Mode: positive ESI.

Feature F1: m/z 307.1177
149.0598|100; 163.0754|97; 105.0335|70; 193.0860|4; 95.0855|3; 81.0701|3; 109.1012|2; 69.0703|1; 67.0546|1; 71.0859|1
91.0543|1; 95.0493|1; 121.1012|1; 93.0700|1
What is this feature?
Tentative composition C16H19O6+. Retention time: 5.2 min.
Assigned peaks: 163.0754 = C10H11O2+; 149.0598 = C9H9O2+; 105.0335 = C7H5O+

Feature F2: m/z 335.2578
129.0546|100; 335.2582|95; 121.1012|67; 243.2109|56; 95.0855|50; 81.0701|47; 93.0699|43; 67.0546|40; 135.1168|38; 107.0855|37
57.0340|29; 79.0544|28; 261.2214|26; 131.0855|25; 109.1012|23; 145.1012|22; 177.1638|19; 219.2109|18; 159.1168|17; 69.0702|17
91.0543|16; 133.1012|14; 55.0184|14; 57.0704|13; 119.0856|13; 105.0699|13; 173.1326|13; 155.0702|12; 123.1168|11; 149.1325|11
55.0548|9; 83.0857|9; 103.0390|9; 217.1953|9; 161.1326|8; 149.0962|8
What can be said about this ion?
The ion is C21H35O3+. Retention time: 5.8 min.
Assigned peaks: 335.2582 = precursor; 261.2214 = C18H29O+ (loss of C3H6O2); 243.2109 = C18H27+ (loss of C3H8O3); 219.2109 = C16H27+; 217.1953 = C16H25+; 177.1638 = C13H21+; 173.1326 = C13H17+; 161.1326 = C12H17+; 159.1168 = C12H15+; 155.0702 = C8H11O3+; 149.1325 = C11H17+; 149.0962 = C10H13O+; 145.1012 = C11H13+; 135.1168 = C10H15+; 133.1012 = C10H13+; 131.0855 = C10H11+; 129.0546 = C6H9O3+; 123.1168 = C9H15+; 121.1012 = C9H13+; 119.0856 = C9H11+; 109.1012 = C8H13+; 107.0855 = C8H11+; 105.0699 = C8H9+; 103.0390 = C4H7O3+; 95.0855 = C7H11+; 93.0699 = C7H9+; 91.0543 = C7H7+; 83.0857 = C6H11+; 81.0701 = C6H9+; 79.0544 = C6H7+; 69.0702 = C5H9+; 67.0546 = C5H7+; 57.0704 = C4H9+; 57.0340 = C3H5O+; 55.0548 = C4H7+; 55.0184 = C3H3O+

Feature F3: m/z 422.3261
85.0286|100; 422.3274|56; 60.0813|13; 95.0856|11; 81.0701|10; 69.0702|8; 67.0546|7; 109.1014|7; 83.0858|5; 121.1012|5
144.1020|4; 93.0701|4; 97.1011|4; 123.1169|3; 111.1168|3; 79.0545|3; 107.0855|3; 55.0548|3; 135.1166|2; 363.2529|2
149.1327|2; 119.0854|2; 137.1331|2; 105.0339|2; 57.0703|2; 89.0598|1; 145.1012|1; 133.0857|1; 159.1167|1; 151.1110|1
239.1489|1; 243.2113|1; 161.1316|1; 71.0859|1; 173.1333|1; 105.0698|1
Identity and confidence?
Level 3: CAR 18:3 | C25H43NO4 | [M+H]+. Retention time: 5.3 min.
Assigned peaks: 422.3274 = precursor; 144.1020 = C7H14NO2+; 121.1012 = C9H13+; 109.1014 = C8H13+; 95.0856 = C7H11+; 93.0701 = C7H9+; 85.0286 = C4H5O2+; 83.0858 = C6H11+; 81.0701 = C6H9+; 69.0702 = C5H9+; 67.0546 = C5H7+; 60.0813 = C3H10N+

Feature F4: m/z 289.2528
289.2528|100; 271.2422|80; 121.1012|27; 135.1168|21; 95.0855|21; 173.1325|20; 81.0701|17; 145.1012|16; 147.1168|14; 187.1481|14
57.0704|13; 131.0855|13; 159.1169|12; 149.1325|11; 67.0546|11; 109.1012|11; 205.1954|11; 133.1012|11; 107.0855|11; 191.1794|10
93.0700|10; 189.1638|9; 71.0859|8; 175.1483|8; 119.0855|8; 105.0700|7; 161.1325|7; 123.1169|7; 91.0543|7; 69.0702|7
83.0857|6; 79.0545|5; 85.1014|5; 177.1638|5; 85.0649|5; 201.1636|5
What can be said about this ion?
The ion is C20H33O+. Class: Fatty Acyls. Retention time: 6.3 min.
Assigned peaks: 289.2528 = precursor; 271.2422 = C20H31+ (loss of H2O); 205.1954 = C15H25+ (loss of C5H8O); 201.1636 = C15H21+ (loss of C5H12O); 191.1794 = C14H23+ (loss of C6H10O); 189.1638 = C14H21+; 187.1481 = C14H19+; 177.1638 = C13H21+; 175.1483 = C13H19+; 173.1325 = C13H17+; 161.1325 = C12H17+; 159.1169 = C12H15+; 149.1325 = C11H17+; 147.1168 = C11H15+; 145.1012 = C11H13+; 135.1168 = C10H15+; 133.1012 = C10H13+; 131.0855 = C10H11+; 123.1169 = C9H15+; 121.1012 = C9H13+; 119.0855 = C9H11+; 109.1012 = C8H13+; 107.0855 = C8H11+; 105.0700 = C8H9+; 95.0855 = C7H11+; 93.0700 = C7H9+; 91.0543 = C7H7+; 85.1014 = C6H13+; 85.0649 = C5H9O+; 83.0857 = C6H11+; 81.0701 = C6H9+; 79.0545 = C6H7+; 71.0859 = C5H11+; 69.0702 = C5H9+; 67.0546 = C5H7+; 57.0704 = C4H9+

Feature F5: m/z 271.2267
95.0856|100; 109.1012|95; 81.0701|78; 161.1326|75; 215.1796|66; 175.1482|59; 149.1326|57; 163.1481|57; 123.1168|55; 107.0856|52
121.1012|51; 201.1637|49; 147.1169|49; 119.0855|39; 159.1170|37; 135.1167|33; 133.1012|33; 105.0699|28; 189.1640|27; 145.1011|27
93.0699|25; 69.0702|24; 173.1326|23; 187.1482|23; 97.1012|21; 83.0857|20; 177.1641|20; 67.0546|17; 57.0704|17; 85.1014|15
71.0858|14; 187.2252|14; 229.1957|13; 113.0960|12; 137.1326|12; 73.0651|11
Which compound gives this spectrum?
The ion is C16H31O3+. Retention time: 5.3 min.
Assigned peaks: 201.1637 = C15H21+ (loss of CH10O3); 189.1640 = C14H21+ (loss of C2H10O3); 187.1482 = C14H19+ (loss of C2H12O3); 177.1641 = C13H21+ (loss of C3H10O3); 175.1482 = C13H19+ (loss of C3H12O3); 173.1326 = C13H17+ (loss of C3H14O3); 149.1326 = C11H17+; 147.1169 = C11H15+; 145.1011 = C11H13+; 137.1326 = C10H17+; 135.1167 = C10H15+; 133.1012 = C10H13+; 123.1168 = C9H15+; 121.1012 = C9H13+; 119.0855 = C9H11+; 113.0960 = C7H13O+; 109.1012 = C8H13+; 107.0856 = C8H11+; 105.0699 = C8H9+; 97.1012 = C7H13+; 95.0856 = C7H11+; 93.0699 = C7H9+; 85.1014 = C6H13+; 83.0857 = C6H11+; 81.0701 = C6H9+; 73.0651 = C4H9O+; 71.0858 = C5H11+; 69.0702 = C5H9+; 67.0546 = C5H7+; 57.0704 = C4H9+

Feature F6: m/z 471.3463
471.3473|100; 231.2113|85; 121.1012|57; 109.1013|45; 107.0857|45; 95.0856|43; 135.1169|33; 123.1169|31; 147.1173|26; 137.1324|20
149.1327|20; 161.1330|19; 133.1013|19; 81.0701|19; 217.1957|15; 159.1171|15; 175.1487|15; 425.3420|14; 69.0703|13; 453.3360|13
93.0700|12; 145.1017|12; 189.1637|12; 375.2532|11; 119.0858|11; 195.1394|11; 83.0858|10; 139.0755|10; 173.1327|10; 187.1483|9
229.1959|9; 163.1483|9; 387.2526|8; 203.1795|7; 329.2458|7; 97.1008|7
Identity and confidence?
The ion is C30H47O4+. Retention time: 6.9 min.
Assigned peaks: 471.3473 = precursor; 453.3360 = C30H45O3+ (loss of H2O); 425.3420 = C29H45O2+ (loss of CH2O2); 387.2526 = C24H35O4+ (loss of C6H12); 375.2532 = C23H35O4+ (loss of C7H12); 231.2113 = C17H27+; 229.1959 = C17H25+; 217.1957 = C16H25+; 203.1795 = C15H23+; 189.1637 = C14H21+; 187.1483 = C14H19+; 175.1487 = C13H19+; 173.1327 = C13H17+; 163.1483 = C12H19+; 161.1330 = C12H17+; 159.1171 = C12H15+; 149.1327 = C11H17+; 147.1173 = C11H15+; 145.1017 = C11H13+; 139.0755 = C8H11O2+; 137.1324 = C10H17+; 135.1169 = C10H15+; 133.1013 = C10H13+; 123.1169 = C9H15+; 121.1012 = C9H13+; 119.0858 = C9H11+; 109.1013 = C8H13+; 107.0857 = C8H11+; 97.1008 = C7H13+; 95.0856 = C7H11+; 93.0700 = C7H9+; 83.0858 = C6H11+; 81.0701 = C6H9+; 69.0703 = C5H9+

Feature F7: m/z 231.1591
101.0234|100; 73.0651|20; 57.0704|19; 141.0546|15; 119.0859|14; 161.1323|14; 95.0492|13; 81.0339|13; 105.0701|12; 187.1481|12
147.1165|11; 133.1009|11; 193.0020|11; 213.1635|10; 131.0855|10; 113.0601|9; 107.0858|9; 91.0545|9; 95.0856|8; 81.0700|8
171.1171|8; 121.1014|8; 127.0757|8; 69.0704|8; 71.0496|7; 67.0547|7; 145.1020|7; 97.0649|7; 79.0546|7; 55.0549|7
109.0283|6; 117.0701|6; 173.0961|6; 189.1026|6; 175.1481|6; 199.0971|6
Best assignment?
Likely formula C12H22O4 ([M+H]+, ion C12H23O4+). Retention time: 5.1 min.
Structure candidates for C12H22O4 [M+H]+, most likely first: Dibutyl succinate, CCCCOC(=O)CCC(=O)OCCCC 0.41; other 0.59
Assigned peaks: 147.1165 = C11H15+ (loss of CH8O4); 145.1020 = C11H13+ (loss of CH10O4); 133.1009 = C10H13+ (loss of C2H10O4); 131.0855 = C10H11+; 127.0757 = C7H11O2+; 121.1014 = C9H13+; 119.0859 = C9H11+; 117.0701 = C9H9+; 113.0601 = C6H9O2+; 109.0283 = C6H5O2+; 107.0858 = C8H11+; 105.0701 = C8H9+; 101.0234 = C4H5O3+; 97.0649 = C6H9O+; 95.0856 = C7H11+; 95.0492 = C6H7O+; 91.0545 = C7H7+; 81.0700 = C6H9+; 81.0339 = C5H5O+; 79.0546 = C6H7+; 73.0651 = C4H9O+; 71.0496 = C4H7O+; 69.0704 = C5H9+; 67.0547 = C5H7+; 57.0704 = C4H9+; 55.0549 = C4H7+

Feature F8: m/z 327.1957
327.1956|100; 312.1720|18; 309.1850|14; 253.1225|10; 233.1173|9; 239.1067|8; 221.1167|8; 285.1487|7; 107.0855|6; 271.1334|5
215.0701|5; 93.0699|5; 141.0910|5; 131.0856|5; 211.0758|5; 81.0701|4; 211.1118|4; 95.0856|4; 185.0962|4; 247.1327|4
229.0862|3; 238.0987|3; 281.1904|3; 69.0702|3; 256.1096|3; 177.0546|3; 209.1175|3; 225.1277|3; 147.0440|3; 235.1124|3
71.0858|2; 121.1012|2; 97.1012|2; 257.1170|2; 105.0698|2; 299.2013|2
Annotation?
The ion is C21H27O3+. Retention time: 5.0 min.
Assigned peaks: 327.1956 = precursor; 312.1720 = C20H24O3+•; 309.1850 = C21H25O2+ (loss of H2O); 299.2013 = C20H27O2+ (loss of CO); 285.1487 = C18H21O3+ (loss of C3H6); 281.1904 = C20H25O+ (loss of CH2O2); 271.1334 = C17H19O3+ (loss of C4H8); 257.1170 = C16H17O3+ (loss of C5H10); 256.1096 = C16H16O3+•; 253.1225 = C17H17O2+ (loss of C4H10O); 247.1327 = C15H19O3+ (loss of C6H8); 239.1067 = C16H15O2+ (loss of C5H12O); 238.0987 = C16H14O2+•; 233.1173 = C14H17O3+ (loss of C7H10); 229.0862 = C14H13O3+ (loss of C7H14); 225.1277 = C16H17O+; 221.1167 = C13H17O3+; 215.0701 = C13H11O3+; 211.1118 = C15H15O+; 211.0758 = C14H11O2+; 209.1175 = C12H17O3+; 185.0962 = C13H13O+; 177.0546 = C10H9O3+; 147.0440 = C9H7O2+; 141.0910 = C8H13O2+; 131.0856 = C10H11+; 121.1012 = C9H13+; 107.0855 = C8H11+; 105.0698 = C8H9+; 97.1012 = C7H13+; 95.0856 = C7H11+; 93.0699 = C7H9+; 81.0701 = C6H9+; 71.0858 = C5H11+; 69.0702 = C5H9+

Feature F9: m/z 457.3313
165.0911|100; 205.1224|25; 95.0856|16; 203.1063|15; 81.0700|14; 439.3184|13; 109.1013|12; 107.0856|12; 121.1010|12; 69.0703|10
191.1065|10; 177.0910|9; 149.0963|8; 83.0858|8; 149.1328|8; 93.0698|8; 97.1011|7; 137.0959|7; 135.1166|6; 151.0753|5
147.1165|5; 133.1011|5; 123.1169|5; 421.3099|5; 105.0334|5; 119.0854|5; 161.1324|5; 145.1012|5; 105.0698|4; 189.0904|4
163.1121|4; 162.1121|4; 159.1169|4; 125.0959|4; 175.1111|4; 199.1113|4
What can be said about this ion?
The ion is C29H45O4+. Retention time: 5.3 min.
Assigned peaks: 421.3099 = C29H41O2+ (loss of 2 H2O); 205.1224 = C13H17O2+; 203.1063 = C13H15O2+; 191.1065 = C12H15O2+; 177.0910 = C11H13O2+; 165.0911 = C10H13O2+; 161.1324 = C12H17+; 151.0753 = C9H11O2+; 149.1328 = C11H17+; 149.0963 = C10H13O+; 147.1165 = C11H15+; 145.1012 = C11H13+; 137.0959 = C9H13O+; 135.1166 = C10H15+; 133.1011 = C10H13+; 123.1169 = C9H15+; 121.1010 = C9H13+; 119.0854 = C9H11+; 109.1013 = C8H13+; 107.0856 = C8H11+; 105.0698 = C8H9+; 105.0334 = C7H5O+; 97.1011 = C7H13+; 95.0856 = C7H11+; 93.0698 = C7H9+; 83.0858 = C6H11+; 81.0700 = C6H9+; 69.0703 = C5H9+

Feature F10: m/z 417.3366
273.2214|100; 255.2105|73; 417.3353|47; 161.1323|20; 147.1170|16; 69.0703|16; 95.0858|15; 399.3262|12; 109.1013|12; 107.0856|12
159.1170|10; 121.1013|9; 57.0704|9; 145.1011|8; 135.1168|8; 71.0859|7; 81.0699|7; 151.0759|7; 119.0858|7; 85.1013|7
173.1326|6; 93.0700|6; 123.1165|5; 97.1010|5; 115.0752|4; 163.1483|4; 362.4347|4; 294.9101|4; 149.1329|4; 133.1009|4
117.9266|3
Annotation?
C27H44O3, [M+H]+: Tigogenin or an isomer (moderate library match). CC1CCC2(OC1)OC1CC3C4CCC5CC(O)CCC5(C)C4CCC3(C)C1C2C. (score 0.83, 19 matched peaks). Retention time: 6.8 min.
Assigned peaks: 417.3353 = precursor; 273.2214 = C19H29O+; 255.2105 = C19H27+; 173.1326 = C13H17+; 161.1323 = C12H17+; 159.1170 = C12H15+; 149.1329 = C11H17+; 147.1170 = C11H15+; 145.1011 = C11H13+; 135.1168 = C10H15+; 133.1009 = C10H13+; 123.1165 = C9H15+; 121.1013 = C9H13+; 119.0858 = C9H11+; 109.1013 = C8H13+; 107.0856 = C8H11+; 95.0858 = C7H11+; 93.0700 = C7H9+; 81.0699 = C6H9+; 69.0703 = C5H9+

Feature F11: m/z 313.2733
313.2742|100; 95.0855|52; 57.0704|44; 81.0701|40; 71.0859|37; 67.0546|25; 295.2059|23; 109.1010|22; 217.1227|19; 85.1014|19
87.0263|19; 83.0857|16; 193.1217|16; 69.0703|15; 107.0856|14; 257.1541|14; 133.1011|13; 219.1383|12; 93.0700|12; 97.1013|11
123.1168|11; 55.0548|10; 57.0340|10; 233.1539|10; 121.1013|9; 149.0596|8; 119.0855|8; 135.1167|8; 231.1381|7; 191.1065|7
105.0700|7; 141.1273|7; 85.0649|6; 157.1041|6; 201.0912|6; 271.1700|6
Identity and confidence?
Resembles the [M+H-H2O]+ spectrum of MG 22:0 (m/z 397.3676); the precursor differs by -C6H12. 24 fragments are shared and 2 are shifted. That gives C19H37O3+. Treat the relationship as a lead only. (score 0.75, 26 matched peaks). Retention time: 5.3 min.
Assigned peaks: 313.2742 = precursor; 135.1167 = C10H15+; 133.1011 = C10H13+; 123.1168 = C9H15+; 121.1013 = C9H13+; 119.0855 = C9H11+; 109.1010 = C8H13+; 107.0856 = C8H11+; 105.0700 = C8H9+; 97.1013 = C7H13+; 95.0855 = C7H11+; 93.0700 = C7H9+; 85.1014 = C6H13+; 85.0649 = C5H9O+; 83.0857 = C6H11+; 81.0701 = C6H9+; 71.0859 = C5H11+; 69.0703 = C5H9+; 67.0546 = C5H7+; 57.0704 = C4H9+; 57.0340 = C3H5O+; 55.0548 = C4H7+

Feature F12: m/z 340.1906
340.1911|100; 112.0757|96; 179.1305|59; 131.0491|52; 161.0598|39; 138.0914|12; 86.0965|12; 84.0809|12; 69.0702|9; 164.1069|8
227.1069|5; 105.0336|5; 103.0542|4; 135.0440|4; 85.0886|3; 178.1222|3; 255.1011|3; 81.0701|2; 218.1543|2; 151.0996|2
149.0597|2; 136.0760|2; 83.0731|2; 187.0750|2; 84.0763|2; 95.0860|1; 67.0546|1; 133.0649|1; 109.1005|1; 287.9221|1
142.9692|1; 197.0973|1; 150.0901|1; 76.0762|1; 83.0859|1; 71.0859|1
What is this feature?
The ion is C21H26NO3+. Retention time: 5.3 min.
Assigned peaks: 340.1911 = precursor; 227.1069 = C15H15O2+; 179.1305 = C11H17NO+•; 164.1069 = C10H14NO+; 161.0598 = C10H9O2+; 138.0914 = C8H12NO+; 135.0440 = C8H7O2+; 131.0491 = C9H7O+; 112.0757 = C6H10NO+; 105.0336 = C7H5O+; 103.0542 = C8H7+; 86.0965 = C5H12N+; 84.0809 = C5H10N+; 69.0702 = C5H9+

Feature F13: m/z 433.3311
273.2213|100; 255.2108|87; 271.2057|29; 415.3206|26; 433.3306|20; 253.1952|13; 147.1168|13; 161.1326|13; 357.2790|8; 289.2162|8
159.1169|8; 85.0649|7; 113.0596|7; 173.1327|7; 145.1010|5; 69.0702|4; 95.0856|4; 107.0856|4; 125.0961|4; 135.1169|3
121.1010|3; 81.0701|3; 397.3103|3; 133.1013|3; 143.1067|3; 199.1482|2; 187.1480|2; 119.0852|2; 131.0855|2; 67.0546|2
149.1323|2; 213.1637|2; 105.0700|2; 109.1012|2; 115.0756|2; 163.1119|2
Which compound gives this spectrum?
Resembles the [M+H]+ spectrum of Tigogenin (CC1CCC2(OC1)OC1CC3C4CCC5CC(O)CCC5(C)C4CCC3(C)C1C2C, m/z 417.3363); the precursor differs by +O. (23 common, 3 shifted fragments) So [M+H]+ of C27H44O4. The link is tentative. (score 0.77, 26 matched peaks). Retention time: 5.7 min.
Assigned peaks: 433.3306 = precursor; 289.2162 = C19H29O2+; 273.2213 = C19H29O+; 271.2057 = C19H27O+; 255.2108 = C19H27+; 213.1637 = C16H21+; 199.1482 = C15H19+; 187.1480 = C14H19+; 173.1327 = C13H17+; 163.1119 = C11H15O+; 161.1326 = C12H17+; 159.1169 = C12H15+; 149.1323 = C11H17+; 147.1168 = C11H15+; 145.1010 = C11H13+; 135.1169 = C10H15+; 133.1013 = C10H13+; 131.0855 = C10H11+; 125.0961 = C8H13O+; 121.1010 = C9H13+; 119.0852 = C9H11+; 109.1012 = C8H13+; 107.0856 = C8H11+; 105.0700 = C8H9+; 95.0856 = C7H11+; 85.0649 = C5H9O+; 81.0701 = C6H9+; 69.0702 = C5H9+; 67.0546 = C5H7+

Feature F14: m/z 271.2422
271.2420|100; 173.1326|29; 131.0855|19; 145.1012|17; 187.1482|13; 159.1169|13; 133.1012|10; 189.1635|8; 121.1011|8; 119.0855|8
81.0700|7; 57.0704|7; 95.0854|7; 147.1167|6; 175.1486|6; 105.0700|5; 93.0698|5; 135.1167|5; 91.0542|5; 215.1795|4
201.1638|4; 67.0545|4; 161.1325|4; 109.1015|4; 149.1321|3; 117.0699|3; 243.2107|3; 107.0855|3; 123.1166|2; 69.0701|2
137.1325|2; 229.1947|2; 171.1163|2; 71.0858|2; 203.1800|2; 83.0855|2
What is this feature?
The ion is C20H31+. Retention time: 6.3 min.
Assigned peaks: 271.2420 = precursor; 243.2107 = C18H27+ (loss of C2H4); 229.1947 = C17H25+ (loss of C3H6); 215.1795 = C16H23+ (loss of C4H8); 203.1800 = C15H23+ (loss of C5H8); 201.1638 = C15H21+ (loss of C5H10); 189.1635 = C14H21+ (loss of C6H10); 187.1482 = C14H19+ (loss of C6H12); 175.1486 = C13H19+ (loss of C7H12); 173.1326 = C13H17+ (loss of C7H14); 171.1163 = C13H15+; 161.1325 = C12H17+; 159.1169 = C12H15+; 149.1321 = C11H17+; 147.1167 = C11H15+; 145.1012 = C11H13+; 137.1325 = C10H17+; 135.1167 = C10H15+; 133.1012 = C10H13+; 131.0855 = C10H11+; 123.1166 = C9H15+; 121.1011 = C9H13+; 119.0855 = C9H11+; 117.0699 = C9H9+; 109.1015 = C8H13+; 107.0855 = C8H11+; 105.0700 = C8H9+; 95.0854 = C7H11+; 93.0698 = C7H9+; 91.0542 = C7H7+; 83.0855 = C6H11+; 81.0700 = C6H9+; 71.0858 = C5H11+; 69.0701 = C5H9+; 67.0545 = C5H7+; 57.0704 = C4H9+

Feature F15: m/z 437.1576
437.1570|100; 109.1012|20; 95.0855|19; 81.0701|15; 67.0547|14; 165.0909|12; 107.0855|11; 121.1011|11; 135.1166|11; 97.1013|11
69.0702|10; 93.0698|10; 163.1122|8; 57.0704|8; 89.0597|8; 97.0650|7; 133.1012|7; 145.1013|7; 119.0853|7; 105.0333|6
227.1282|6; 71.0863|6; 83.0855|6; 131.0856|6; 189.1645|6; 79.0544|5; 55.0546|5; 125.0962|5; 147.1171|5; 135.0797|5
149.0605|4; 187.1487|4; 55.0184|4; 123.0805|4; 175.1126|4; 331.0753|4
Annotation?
Likely formula C23H26O7 ([M+Na]+, ion C23H26NaO7+). Retention time: 5.3 min.
Assigned peaks: 437.1570 = precursor; 227.1282 = C12H19O4+; 189.1645 = C14H21+; 187.1487 = C14H19+; 175.1126 = C12H15O+; 165.0909 = C10H13O2+; 163.1122 = C11H15O+; 149.0605 = C9H9O2+; 147.1171 = C11H15+; 145.1013 = C11H13+; 135.1166 = C10H15+; 135.0797 = C9H11O+; 133.1012 = C10H13+; 131.0856 = C10H11+; 125.0962 = C8H13O+; 123.0805 = C8H11O+; 121.1011 = C9H13+; 119.0853 = C9H11+; 109.1012 = C8H13+; 107.0855 = C8H11+; 105.0333 = C7H5O+; 97.1013 = C7H13+; 97.0650 = C6H9O+; 95.0855 = C7H11+; 93.0698 = C7H9+; 89.0597 = C4H9O2+; 83.0855 = C6H11+; 81.0701 = C6H9+; 79.0544 = C6H7+; 71.0863 = C5H11+; 69.0702 = C5H9+; 67.0547 = C5H7+; 57.0704 = C4H9+; 55.0546 = C4H7+; 55.0184 = C3H3O+

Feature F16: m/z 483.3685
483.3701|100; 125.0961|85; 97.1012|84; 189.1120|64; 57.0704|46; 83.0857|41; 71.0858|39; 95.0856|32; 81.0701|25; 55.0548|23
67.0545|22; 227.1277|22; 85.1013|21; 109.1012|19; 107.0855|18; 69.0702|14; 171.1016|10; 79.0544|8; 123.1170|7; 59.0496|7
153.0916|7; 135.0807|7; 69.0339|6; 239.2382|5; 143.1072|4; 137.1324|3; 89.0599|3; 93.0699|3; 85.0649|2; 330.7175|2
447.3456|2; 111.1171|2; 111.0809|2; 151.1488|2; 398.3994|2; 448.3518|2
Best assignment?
Tentative composition C28H51O6+. Another ion of the same compound would help confirm this. Retention time: 6.8 min.
Assigned peaks: 483.3701 = precursor; 227.1277 = C12H19O4+; 189.1120 = C9H17O4+; 171.1016 = C9H15O3+; 153.0916 = C9H13O2+; 143.1072 = C8H15O2+; 137.1324 = C10H17+; 135.0807 = C9H11O+; 125.0961 = C8H13O+; 123.1170 = C9H15+; 109.1012 = C8H13+; 107.0855 = C8H11+; 97.1012 = C7H13+; 95.0856 = C7H11+; 85.1013 = C6H13+; 83.0857 = C6H11+; 81.0701 = C6H9+; 79.0544 = C6H7+; 71.0858 = C5H11+; 69.0702 = C5H9+; 69.0339 = C4H5O+; 67.0545 = C5H7+; 59.0496 = C3H7O+; 57.0704 = C4H9+; 55.0548 = C4H7+

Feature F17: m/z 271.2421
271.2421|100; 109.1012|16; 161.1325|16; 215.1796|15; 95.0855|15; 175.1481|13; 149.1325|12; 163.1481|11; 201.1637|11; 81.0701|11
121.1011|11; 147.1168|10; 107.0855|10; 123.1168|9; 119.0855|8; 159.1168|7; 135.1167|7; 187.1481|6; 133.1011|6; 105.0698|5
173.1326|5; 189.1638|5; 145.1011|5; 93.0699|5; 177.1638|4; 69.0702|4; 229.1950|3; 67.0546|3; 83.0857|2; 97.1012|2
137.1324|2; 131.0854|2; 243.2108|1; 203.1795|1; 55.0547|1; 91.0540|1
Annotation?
The ion is C20H31+. Retention time: 5.4 min.
Assigned peaks: 271.2421 = precursor; 243.2108 = C18H27+ (loss of C2H4); 229.1950 = C17H25+ (loss of C3H6); 215.1796 = C16H23+ (loss of C4H8); 203.1795 = C15H23+ (loss of C5H8); 201.1637 = C15H21+ (loss of C5H10); 189.1638 = C14H21+ (loss of C6H10); 187.1481 = C14H19+ (loss of C6H12); 177.1638 = C13H21+ (loss of C7H10); 175.1481 = C13H19+ (loss of C7H12); 173.1326 = C13H17+ (loss of C7H14); 163.1481 = C12H19+; 161.1325 = C12H17+; 159.1168 = C12H15+; 149.1325 = C11H17+; 147.1168 = C11H15+; 145.1011 = C11H13+; 137.1324 = C10H17+; 135.1167 = C10H15+; 133.1011 = C10H13+; 131.0854 = C10H11+; 123.1168 = C9H15+; 121.1011 = C9H13+; 119.0855 = C9H11+; 109.1012 = C8H13+; 107.0855 = C8H11+; 105.0698 = C8H9+; 97.1012 = C7H13+; 95.0855 = C7H11+; 93.0699 = C7H9+; 91.0540 = C7H7+; 83.0857 = C6H11+; 81.0701 = C6H9+; 69.0702 = C5H9+; 67.0546 = C5H7+; 55.0547 = C4H7+

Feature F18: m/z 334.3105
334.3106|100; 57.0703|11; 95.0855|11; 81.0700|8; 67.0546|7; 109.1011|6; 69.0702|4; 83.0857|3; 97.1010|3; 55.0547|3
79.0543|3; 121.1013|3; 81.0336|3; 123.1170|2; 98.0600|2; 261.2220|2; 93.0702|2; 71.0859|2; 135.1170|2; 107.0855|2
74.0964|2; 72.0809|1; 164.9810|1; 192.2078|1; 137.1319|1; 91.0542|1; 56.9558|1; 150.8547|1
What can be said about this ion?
The ion is C22H40NO+. Retention time: 6.8 min.
Assigned peaks: 334.3106 = precursor; 261.2220 = C18H29O+ (loss of C4H11N); 137.1319 = C10H17+; 135.1170 = C10H15+; 123.1170 = C9H15+; 121.1013 = C9H13+; 109.1011 = C8H13+; 107.0855 = C8H11+; 98.0600 = C5H8NO+; 97.1010 = C7H13+; 95.0855 = C7H11+; 93.0702 = C7H9+; 91.0542 = C7H7+; 83.0857 = C6H11+; 81.0700 = C6H9+; 81.0336 = C5H5O+; 79.0543 = C6H7+; 74.0964 = C4H12N+; 72.0809 = C4H10N+; 71.0859 = C5H11+; 69.0702 = C5H9+; 67.0546 = C5H7+; 57.0703 = C4H9+; 55.0547 = C4H7+

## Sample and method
Species: Homo sapiens
MS platform: Q Exactive
Run details: clinical group: Staphylococcus aureus device infection; extract: ethanol-water (9:1); material: feces swab; method: C18 reverse phase, positive ESI, Q Exactive; treatment: bacteriophage therapy with antibiotics; time: day 9
Title: Bacteriophage
